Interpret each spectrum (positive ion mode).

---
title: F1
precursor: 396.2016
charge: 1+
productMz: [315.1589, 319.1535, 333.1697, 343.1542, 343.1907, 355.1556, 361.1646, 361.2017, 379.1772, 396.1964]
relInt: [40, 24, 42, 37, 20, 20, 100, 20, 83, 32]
assignment: ["C19H23O4+ loss of CH7NO3", "C18H23O5+ loss of C2H7NO2", "C19H25O5+ loss of CH5NO2", "C20H23O5+ loss of 2 H2O + NH3", null, null, "C20H25O6+ loss of H2O + NH3", null, null, null]
-> Likely formula C20H26O7 ([M+NH4]+, ion C20H30NO7+). Estimated probability 0.95. tR 184 s.

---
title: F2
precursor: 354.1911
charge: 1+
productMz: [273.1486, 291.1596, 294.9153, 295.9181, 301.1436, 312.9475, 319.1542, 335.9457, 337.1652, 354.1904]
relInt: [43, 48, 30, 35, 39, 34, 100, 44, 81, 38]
assignment: ["C17H21O3+ loss of CH7NO3", "C17H23O4+ loss of CH5NO2", null, null, "C18H21O4+ loss of 2 H2O + NH3", null, "C18H23O5+ loss of H2O + NH3", null, "C18H25O6+ loss of NH3", "C18H28NO6+ (precursor)"]
-> Likely formula C18H24O6 ([M+NH4]+, ion C18H28NO6+). Estimated probability 0.97. tR 184 s.

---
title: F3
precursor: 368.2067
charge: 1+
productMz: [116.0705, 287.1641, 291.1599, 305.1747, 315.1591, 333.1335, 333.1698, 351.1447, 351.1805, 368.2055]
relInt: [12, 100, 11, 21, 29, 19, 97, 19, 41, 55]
assignment: [null, "C18H23O3+ loss of CH7NO3", "C17H23O4+ loss of C2H7NO2", "C18H25O4+ loss of CH5NO2", "C19H23O4+ loss of 2 H2O + NH3", null, "C19H25O5+ loss of H2O + NH3", null, "C19H27O6+ loss of NH3", "C19H30NO6+ (precursor)"]
-> Likely formula C19H26O6 ([M+NH4]+, ion C19H30NO6+). Estimated probability 0.96. tR 195 s.

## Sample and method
Source given for the study: environmental samples
Acquired on: Q Exactive
Method: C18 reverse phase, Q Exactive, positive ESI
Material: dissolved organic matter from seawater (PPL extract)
Extract: solid phase extraction (PPL), methanol
Dataset: Lab ETNP 2017 and 2018
